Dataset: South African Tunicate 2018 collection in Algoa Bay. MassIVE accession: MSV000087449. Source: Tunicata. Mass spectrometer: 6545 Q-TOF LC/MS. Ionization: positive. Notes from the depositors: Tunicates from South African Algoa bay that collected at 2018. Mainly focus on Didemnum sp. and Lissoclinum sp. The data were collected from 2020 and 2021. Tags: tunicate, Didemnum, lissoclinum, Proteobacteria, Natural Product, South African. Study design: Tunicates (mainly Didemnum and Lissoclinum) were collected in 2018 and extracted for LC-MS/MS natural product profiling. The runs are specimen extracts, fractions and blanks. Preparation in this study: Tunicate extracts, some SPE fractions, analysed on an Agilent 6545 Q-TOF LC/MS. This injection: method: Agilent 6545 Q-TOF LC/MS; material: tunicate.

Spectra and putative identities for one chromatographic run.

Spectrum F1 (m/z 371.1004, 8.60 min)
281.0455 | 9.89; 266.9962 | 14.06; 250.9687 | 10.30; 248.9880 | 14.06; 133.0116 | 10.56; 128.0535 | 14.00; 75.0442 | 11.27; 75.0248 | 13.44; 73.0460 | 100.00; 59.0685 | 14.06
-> Not annotated.

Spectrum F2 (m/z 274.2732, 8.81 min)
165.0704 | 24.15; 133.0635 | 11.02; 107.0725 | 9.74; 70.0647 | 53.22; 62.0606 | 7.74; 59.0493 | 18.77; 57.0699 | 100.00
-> The ion is C16H36NO2+. Confidence 0.99.
Candidates, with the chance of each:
  Lauryldiethanolamine, CCCCCCCCCCCCN(CCO)CCO as [M+H]+, p=0.21
  2-[2-ethyldecyl(2-hydroxyethyl)amino]ethanol, CCCCCCCCC(CC)CN(CCO)CCO as [M+H]+, p=0.05
  Palmitic acid, CCCCCCCCCCCCCCCC(=O)O as [M+NH4]+, p=0.04
  not listed, p=0.70
Fragment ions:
  57.0699: C4H9+
  59.0493: C3H7O+
  62.0606: C2H8NO+
  70.0647: C4H8N+

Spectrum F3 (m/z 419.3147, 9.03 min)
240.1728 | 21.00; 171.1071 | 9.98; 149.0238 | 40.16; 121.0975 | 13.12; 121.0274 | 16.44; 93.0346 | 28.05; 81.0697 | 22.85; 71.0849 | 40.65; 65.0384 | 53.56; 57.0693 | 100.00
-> Formula C26H42O4, ion [M+H]+. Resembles Diisononyl phthalate (C(CCCCOC(=O)c1ccccc1C(=O)OCCCCCCC(C)C)CC(C)C) but not peak for peak; possibly an isomer. Compound class: Benzenoids > Benzene and substituted derivatives.
Fragment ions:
  57.0693: C4H9+
  65.0384: C5H5+
  71.0849: C5H11+
  121.0274: C7H5O2+
  149.0238: C8H5O3+

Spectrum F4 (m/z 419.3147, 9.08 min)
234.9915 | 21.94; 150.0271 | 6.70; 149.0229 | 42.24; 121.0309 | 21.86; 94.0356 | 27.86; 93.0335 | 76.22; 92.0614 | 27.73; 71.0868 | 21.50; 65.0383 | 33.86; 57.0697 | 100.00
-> [M+H]+ of C26H42O4. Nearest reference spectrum Diisononyl phthalate, c1ccc(C(=O)OCCCCCCC(C)C)c(C(=O)OCCCCCCC(C)C)c1; the fit is partial, so an isomer is as likely.
Fragment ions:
  57.0697: C4H9+
  65.0383: C5H5+
  93.0335: C6H5O+
  149.0229: C8H5O3+

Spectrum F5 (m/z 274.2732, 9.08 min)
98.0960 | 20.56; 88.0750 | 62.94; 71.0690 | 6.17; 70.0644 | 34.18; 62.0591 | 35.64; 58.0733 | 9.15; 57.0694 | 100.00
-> The ion is C16H36NO2+. Confidence 0.99.
Fragment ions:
  57.0694: C4H9+

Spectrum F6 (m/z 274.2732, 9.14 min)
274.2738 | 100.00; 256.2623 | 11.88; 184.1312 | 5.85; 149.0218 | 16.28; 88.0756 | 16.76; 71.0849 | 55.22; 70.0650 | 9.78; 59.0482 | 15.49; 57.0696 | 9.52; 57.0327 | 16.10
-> Ion C16H36NO2+, likely [M+H]+ of C16H35NO2; structure open. Confidence 0.80.
Fragment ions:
  57.0327: C3H5O+
  57.0696: C4H9+
  59.0482: C3H7O+
  70.0650: C4H8N+
  71.0849: C5H11+
  88.0756: C4H10NO+
  256.2623: C16H34NO+ (H2O lost)
  274.2738: C16H36NO2+ precursor

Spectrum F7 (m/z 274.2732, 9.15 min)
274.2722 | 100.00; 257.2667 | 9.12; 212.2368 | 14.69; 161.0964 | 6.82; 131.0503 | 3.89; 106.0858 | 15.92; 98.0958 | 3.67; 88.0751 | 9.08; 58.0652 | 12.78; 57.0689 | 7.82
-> Ion C16H36NO2+, likely [M+H]+ of C16H35NO2; structure open. Confidence 0.95.
Candidates, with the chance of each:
  Lauryldiethanolamine, CCCCCCCCCCCCN(CCO)CCO as [M+H]+, p=0.26
  Palmitic acid, CCCCCCCCCCCCCCCC(=O)O as [M+NH4]+, p=0.06
  2-[2-(dodecylamino)ethoxy]ethanol, CCCCCCCCCCCCNCCOCCO as [M+H]+, p=0.03
  not listed, p=0.65
Fragment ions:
  57.0689: C4H9+
  58.0652: C3H8N+
  88.0751: C4H10NO+
  98.0958: C6H12N+
  106.0858: C4H12NO2+
  212.2368: C14H30N+ (C2H6O2 lost)
  274.2722: C16H36NO2+ precursor

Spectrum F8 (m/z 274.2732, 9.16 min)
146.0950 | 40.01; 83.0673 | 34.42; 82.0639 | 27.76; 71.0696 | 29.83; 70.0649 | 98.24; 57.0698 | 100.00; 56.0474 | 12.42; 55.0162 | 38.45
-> Ion C16H36NO2+, likely [M+H]+ of C16H35NO2; structure open. Confidence 0.95.
Candidates, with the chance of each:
  Lauryldiethanolamine, CCCCCCCCCCCCN(CCO)CCO as [M+H]+, p=0.45
  Ethyl myristate, CCCCCCCCCCCCCC(=O)OCC as [M+NH4]+, p=0.16
  Butyl laurate, CCCCCCCCCCCC(=O)OCCCC as [M+NH4]+, p=0.04
  not listed, p=0.35
Fragment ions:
  57.0698: C4H9+
  70.0649: C4H8N+

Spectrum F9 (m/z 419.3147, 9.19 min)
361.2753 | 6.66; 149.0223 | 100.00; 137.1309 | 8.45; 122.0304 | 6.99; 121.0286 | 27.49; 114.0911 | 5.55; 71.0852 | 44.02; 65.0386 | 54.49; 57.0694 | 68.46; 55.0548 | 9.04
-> Putatively Diisononyl phthalate (C26H42O4, [M+H]+): CC(C)CCCCCCOC(=O)c1ccccc1C(=O)OCCCCCCC(C)C A positional isomer or stereoisomer could give the same spectrum.
Fragment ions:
  57.0694: C4H9+
  65.0386: C5H5+
  71.0852: C5H11+
  121.0286: C7H5O2+
  149.0223: C8H5O3+

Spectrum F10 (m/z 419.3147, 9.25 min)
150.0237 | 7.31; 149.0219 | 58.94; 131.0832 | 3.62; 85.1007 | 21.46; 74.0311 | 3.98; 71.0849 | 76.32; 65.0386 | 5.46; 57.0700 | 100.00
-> [M+H]+, C26H42O4, CC(C)CCCCCCOC(=O)c1ccccc1C(=O)OCCCCCCC(C)C, Diisononyl phthalate [level 2] Alternative with the same formula: Maxacalcitol (C=C1C(=CC=C2CCCC3(C)C2CCC3C(C)OCCC(C)(C)O)CC(O)CC1O). Belongs to Benzenoids / Benzene and substituted derivatives.
Fragment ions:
  57.0700: C4H9+
  65.0386: C5H5+
  71.0849: C5H11+
  85.1007: C6H13+

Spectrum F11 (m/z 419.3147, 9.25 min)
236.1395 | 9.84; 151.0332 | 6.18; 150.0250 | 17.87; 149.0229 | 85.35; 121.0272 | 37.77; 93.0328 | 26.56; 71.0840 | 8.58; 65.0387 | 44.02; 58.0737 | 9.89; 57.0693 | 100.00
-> [M+H]+, C26H42O4, CC(C)CCCCCCOC(=O)c1ccccc1C(=O)OCCCCCCC(C)C, Diisononyl phthalate [level 2] Regioisomers cannot be ruled out by MS2. (Benzene and substituted derivatives).
Fragment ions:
  57.0693: C4H9+
  65.0387: C5H5+
  93.0328: C6H5O+
  149.0229: C8H5O3+

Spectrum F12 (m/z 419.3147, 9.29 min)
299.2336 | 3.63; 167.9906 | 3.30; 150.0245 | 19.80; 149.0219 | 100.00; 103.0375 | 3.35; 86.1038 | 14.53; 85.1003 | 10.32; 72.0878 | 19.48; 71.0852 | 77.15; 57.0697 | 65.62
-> Neutral formula C26H42O4 ([M+H]+); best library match Diisononyl phthalate, SMILES CC(C)CCCCCCOC(=O)c1ccccc1C(=O)OCCCCCCC(C)C. No standard was run, so an isomer is possible.
Fragment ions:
  57.0697: C4H9+
  71.0852: C5H11+
  85.1003: C6H13+

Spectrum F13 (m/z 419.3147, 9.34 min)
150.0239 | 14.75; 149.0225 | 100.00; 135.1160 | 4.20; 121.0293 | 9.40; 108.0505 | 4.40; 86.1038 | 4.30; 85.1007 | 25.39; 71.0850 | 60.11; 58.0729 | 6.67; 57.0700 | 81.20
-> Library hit: Diisononyl phthalate; C26H42O4; [M+H]+; CC(C)CCCCCCOC(=O)c1ccccc1C(=O)OCCCCCCC(C)C. Ambiguous: Maxacalcitol (C=C1C(=CC=C2CCCC3(C)C2CCC3C(C)OCCC(C)(C)O)CC(O)CC1O) fits too.
Fragment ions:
  57.0700: C4H9+
  71.0850: C5H11+
  85.1007: C6H13+
  121.0293: C7H5O2+
  149.0225: C8H5O3+

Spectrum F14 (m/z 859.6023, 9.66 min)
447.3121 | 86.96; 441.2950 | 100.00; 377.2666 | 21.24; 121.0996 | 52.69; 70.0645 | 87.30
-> Not annotated.

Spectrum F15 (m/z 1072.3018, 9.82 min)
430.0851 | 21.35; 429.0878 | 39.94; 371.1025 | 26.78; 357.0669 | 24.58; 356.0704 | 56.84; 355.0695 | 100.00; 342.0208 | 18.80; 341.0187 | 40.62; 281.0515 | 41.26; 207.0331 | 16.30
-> Unknown.

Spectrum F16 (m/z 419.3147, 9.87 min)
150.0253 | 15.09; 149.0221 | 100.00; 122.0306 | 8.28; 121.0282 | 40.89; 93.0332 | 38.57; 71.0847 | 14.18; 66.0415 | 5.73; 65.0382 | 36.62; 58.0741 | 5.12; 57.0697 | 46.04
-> [M+H]+ of Diisononyl phthalate (C26H42O4); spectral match. CC(C)CCCCCCOC(=O)c1ccccc1C(=O)OCCCCCCC(C)C Regioisomers cannot be ruled out by MS2. (Benzene and substituted derivatives).
Fragment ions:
  57.0697: C4H9+
  65.0382: C5H5+
  71.0847: C5H11+
  93.0332: C6H5O+
  121.0282: C7H5O2+

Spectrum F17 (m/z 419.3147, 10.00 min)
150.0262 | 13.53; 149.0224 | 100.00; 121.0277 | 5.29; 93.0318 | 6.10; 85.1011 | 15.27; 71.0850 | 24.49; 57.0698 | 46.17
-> Diisononyl phthalate, C26H42O4, [M+H]+, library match (level 2). SMILES CC(C)CCCCCCOC(=O)c1ccccc1C(=O)OCCCCCCC(C)C A positional isomer or stereoisomer could give the same spectrum. Compound class: Benzenoids / Benzene and substituted derivatives.
Fragment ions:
  57.0698: C4H9+
  71.0850: C5H11+
  85.1011: C6H13+
  121.0277: C7H5O2+
  149.0224: C8H5O3+

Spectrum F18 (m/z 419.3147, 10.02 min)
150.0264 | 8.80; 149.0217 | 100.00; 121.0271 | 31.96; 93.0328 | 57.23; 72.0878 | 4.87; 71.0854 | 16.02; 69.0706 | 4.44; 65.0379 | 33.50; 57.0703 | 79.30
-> Diisononyl phthalate, C26H42O4, [M+H]+, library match (level 2). SMILES c1cccc(C(=O)OCCCCCCC(C)C)c1C(=O)OCCCCCCC(C)C A positional isomer or stereoisomer could give the same spectrum.
Fragment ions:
  57.0703: C4H9+
  65.0379: C5H5+
  71.0854: C5H11+
  93.0328: C6H5O+

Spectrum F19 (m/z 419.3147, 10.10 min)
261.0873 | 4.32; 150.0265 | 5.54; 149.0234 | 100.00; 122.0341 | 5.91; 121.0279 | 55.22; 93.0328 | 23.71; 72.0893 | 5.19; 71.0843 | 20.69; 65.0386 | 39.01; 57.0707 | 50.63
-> Diisononyl phthalate, C26H42O4, [M+H]+, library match (level 2). SMILES CC(C)CCCCCCOC(=O)c1ccccc1C(=O)OCCCCCCC(C)C A positional isomer or stereoisomer could give the same spectrum. Class: Benzenoids / Benzene and substituted derivatives.
Fragment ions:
  57.0707: C4H9+
  65.0386: C5H5+
  93.0328: C6H5O+
  121.0279: C7H5O2+
  149.0234: C8H5O3+

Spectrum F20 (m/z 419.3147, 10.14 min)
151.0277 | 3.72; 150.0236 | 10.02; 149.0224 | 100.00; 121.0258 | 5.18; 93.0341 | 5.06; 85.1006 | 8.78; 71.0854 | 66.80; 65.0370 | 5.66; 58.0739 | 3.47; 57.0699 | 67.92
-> Neutral formula C26H42O4 ([M+H]+); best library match Diisononyl phthalate, SMILES CC(C)CCCCCCOC(=O)c1ccccc1C(=O)OCCCCCCC(C)C. Isomers are not excluded.
Fragment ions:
  57.0699: C4H9+
  71.0854: C5H11+
  85.1006: C6H13+
  93.0341: C6H5O+
  149.0224: C8H5O3+

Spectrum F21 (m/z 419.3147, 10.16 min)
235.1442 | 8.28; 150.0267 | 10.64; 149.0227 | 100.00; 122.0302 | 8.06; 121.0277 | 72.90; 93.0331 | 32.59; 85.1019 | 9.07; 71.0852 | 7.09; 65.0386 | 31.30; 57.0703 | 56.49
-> C26H42O4, seen as [M+H]+. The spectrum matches Diisononyl phthalate, CC(C)CCCCCCOC(=O)c1ccccc1C(=O)OCCCCCCC(C)C (MSI level 2). Isomers are not excluded. Class: Benzene and substituted derivatives.
Fragment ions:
  57.0703: C4H9+
  65.0386: C5H5+
  71.0852: C5H11+
  93.0331: C6H5O+
  121.0277: C7H5O2+
  149.0227: C8H5O3+

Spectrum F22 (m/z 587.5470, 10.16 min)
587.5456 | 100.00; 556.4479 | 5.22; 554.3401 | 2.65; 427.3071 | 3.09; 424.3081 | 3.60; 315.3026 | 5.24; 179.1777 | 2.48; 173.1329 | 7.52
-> Unassigned.

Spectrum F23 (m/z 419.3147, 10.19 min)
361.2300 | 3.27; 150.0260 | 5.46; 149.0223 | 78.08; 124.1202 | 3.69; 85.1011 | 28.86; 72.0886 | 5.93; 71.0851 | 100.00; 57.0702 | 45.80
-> Diisononyl phthalate, C26H42O4, [M+H]+, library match (level 2). SMILES CC(C)CCCCCCOC(=O)c1ccccc1C(=O)OCCCCCCC(C)C A positional isomer or stereoisomer could give the same spectrum.
Fragment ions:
  57.0702: C4H9+
  71.0851: C5H11+
  85.1011: C6H13+
  149.0223: C8H5O3+

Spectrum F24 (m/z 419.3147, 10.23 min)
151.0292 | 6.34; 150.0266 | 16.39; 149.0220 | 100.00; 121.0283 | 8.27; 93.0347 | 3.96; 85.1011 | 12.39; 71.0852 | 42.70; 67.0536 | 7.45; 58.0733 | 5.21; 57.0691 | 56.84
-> [M+H]+, C26H42O4, CC(C)CCCCCCOC(=O)c1ccccc1C(=O)OCCCCCCC(C)C, Diisononyl phthalate [level 2] Regioisomers cannot be ruled out by MS2. Compound class: Benzenoids / Benzene and substituted derivatives.
Fragment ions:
  57.0691: C4H9+
  71.0852: C5H11+
  85.1011: C6H13+
  121.0283: C7H5O2+

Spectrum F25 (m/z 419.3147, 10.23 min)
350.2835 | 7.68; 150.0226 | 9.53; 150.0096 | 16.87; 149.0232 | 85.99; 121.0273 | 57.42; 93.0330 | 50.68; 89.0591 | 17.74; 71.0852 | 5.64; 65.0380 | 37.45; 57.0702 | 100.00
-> Level 2: Diisononyl phthalate | C26H42O4 | [M+H]+ | CC(C)CCCCCCOC(=O)c1ccccc1C(=O)OCCCCCCC(C)C A positional isomer or stereoisomer could give the same spectrum. Class: Benzenoids / Benzene and substituted derivatives.
Fragment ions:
  57.0702: C4H9+
  65.0380: C5H5+
  71.0852: C5H11+
  93.0330: C6H5O+
  149.0232: C8H5O3+

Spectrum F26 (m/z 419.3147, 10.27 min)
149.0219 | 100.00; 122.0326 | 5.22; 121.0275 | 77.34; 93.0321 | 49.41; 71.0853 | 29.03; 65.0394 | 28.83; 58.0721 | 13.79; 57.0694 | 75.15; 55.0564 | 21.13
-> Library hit: Diisononyl phthalate; C26H42O4; [M+H]+; CC(C)CCCCCCOC(=O)c1ccccc1C(=O)OCCCCCCC(C)C. A positional isomer or stereoisomer could give the same spectrum.
Fragment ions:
  57.0694: C4H9+
  65.0394: C5H5+
  71.0853: C5H11+
  121.0275: C7H5O2+

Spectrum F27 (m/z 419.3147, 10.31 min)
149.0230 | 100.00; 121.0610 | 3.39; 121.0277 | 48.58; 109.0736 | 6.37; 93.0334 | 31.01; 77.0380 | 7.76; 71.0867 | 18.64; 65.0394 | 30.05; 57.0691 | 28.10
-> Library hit: Diisononyl phthalate; C26H42O4; [M+H]+; C(CCCC(C)C)CCOC(=O)c1ccccc1C(=O)OCCCCCCC(C)C. Regioisomers cannot be ruled out by MS2.
Fragment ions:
  57.0691: C4H9+
  65.0394: C5H5+
  93.0334: C6H5O+
  121.0277: C7H5O2+
  149.0230: C8H5O3+

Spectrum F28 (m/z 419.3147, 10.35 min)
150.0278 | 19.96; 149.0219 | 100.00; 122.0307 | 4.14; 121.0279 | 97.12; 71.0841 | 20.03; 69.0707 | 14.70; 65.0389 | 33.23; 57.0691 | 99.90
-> Neutral formula C26H42O4 ([M+H]+); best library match Diisononyl phthalate, SMILES CC(C)CCCCCCOC(=O)c1ccccc1C(=O)OCCCCCCC(C)C. Isomers are not excluded. Class: Benzenoids > Benzene and substituted derivatives.
Fragment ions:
  57.0691: C4H9+
  65.0389: C5H5+
  121.0279: C7H5O2+

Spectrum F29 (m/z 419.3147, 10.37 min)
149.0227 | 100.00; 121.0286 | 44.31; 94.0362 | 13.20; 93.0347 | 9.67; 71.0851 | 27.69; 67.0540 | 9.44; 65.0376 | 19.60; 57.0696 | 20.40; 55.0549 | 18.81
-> C26H42O4, seen as [M+H]+. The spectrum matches Diisononyl phthalate, CC(C)CCCCCCOC(=O)c1ccccc1C(=O)OCCCCCCC(C)C (MSI level 2). Isomers are not excluded. (Benzene and substituted derivatives).
Fragment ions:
  57.0696: C4H9+
  65.0376: C5H5+
  71.0851: C5H11+
  121.0286: C7H5O2+
  149.0227: C8H5O3+

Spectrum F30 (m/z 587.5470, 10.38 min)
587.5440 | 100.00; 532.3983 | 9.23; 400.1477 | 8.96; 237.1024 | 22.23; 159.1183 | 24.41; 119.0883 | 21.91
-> No annotation.

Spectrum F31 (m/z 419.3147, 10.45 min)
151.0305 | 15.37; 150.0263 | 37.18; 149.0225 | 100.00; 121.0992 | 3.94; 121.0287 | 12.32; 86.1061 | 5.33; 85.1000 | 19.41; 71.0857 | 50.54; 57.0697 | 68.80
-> [M+H]+, C26H42O4, C(C)(C)CCCCCCOC(=O)c1ccccc1C(=O)OCCCCCCC(C)C, Diisononyl phthalate [level 2] Could also be Maxacalcitol (C=C1C(=CC=C2CCCC3(C)C2CCC3C(C)OCCC(C)(C)O)CC(O)CC1O).
Fragment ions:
  57.0697: C4H9+
  71.0857: C5H11+
  121.0287: C7H5O2+
  149.0225: C8H5O3+

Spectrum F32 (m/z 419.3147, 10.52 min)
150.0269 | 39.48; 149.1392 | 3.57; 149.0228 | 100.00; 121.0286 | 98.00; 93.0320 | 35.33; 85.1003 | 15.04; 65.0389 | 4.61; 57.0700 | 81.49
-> Neutral formula C26H42O4 ([M+H]+); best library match Diisononyl phthalate, SMILES CC(C)CCCCCCOC(=O)c1ccccc1C(=O)OCCCCCCC(C)C. A positional isomer or stereoisomer could give the same spectrum. (Benzenoids > Benzene and substituted derivatives).
Fragment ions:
  57.0700: C4H9+
  65.0389: C5H5+
  85.1003: C6H13+
  121.0286: C7H5O2+
  149.0228: C8H5O3+

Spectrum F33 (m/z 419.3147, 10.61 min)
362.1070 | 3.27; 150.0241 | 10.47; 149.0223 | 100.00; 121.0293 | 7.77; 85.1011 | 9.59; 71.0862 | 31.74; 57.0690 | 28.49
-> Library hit: Diisononyl phthalate; C26H42O4; [M+H]+; CC(C)CCCCCCOC(=O)c1ccccc1C(=O)OCCCCCCC(C)C. A positional isomer or stereoisomer could give the same spectrum. Compound class: Benzenoids > Benzene and substituted derivatives.
Fragment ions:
  57.0690: C4H9+
  71.0862: C5H11+
  85.1011: C6H13+
  121.0293: C7H5O2+
  149.0223: C8H5O3+

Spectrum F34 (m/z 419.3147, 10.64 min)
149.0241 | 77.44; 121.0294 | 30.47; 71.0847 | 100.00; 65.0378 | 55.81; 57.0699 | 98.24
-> Neutral formula C26H42O4 ([M+H]+); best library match Diisononyl phthalate, SMILES CC(C)CCCCCCOC(=O)c1ccccc1C(=O)OCCCCCCC(C)C. A positional isomer or stereoisomer could give the same spectrum.
Fragment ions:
  57.0699: C4H9+
  65.0378: C5H5+
  71.0847: C5H11+
  149.0241: C8H5O3+

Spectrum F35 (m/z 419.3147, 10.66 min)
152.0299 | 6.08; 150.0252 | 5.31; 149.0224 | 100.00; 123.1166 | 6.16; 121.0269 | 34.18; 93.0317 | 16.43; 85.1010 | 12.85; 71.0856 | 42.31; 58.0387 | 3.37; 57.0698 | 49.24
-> [M+H]+ of Diisononyl phthalate (C26H42O4); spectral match. CC(C)CCCCCCOC(=O)c1ccccc1C(=O)OCCCCCCC(C)C No standard was run, so an isomer is possible. (Benzene and substituted derivatives).
Fragment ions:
  57.0698: C4H9+
  71.0856: C5H11+
  85.1010: C6H13+
  149.0224: C8H5O3+

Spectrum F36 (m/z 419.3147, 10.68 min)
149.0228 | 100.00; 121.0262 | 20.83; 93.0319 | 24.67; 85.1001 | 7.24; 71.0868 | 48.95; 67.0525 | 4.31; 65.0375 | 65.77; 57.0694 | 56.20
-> C26H42O4, seen as [M+H]+. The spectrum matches Diisononyl phthalate, CC(C)CCCCCCOC(=O)c1ccccc1C(=O)OCCCCCCC(C)C (MSI level 2). No standard was run, so an isomer is possible. (Benzenoids > Benzene and substituted derivatives).
Fragment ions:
  57.0694: C4H9+
  149.0228: C8H5O3+

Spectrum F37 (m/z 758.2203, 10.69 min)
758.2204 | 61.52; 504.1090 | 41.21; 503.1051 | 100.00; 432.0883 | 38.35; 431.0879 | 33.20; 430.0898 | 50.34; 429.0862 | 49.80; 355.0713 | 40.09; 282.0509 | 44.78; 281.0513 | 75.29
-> No annotation.

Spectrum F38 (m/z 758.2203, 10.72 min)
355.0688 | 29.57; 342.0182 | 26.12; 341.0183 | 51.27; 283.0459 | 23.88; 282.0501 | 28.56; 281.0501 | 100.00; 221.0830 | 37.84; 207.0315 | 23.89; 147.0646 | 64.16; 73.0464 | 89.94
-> Unknown.
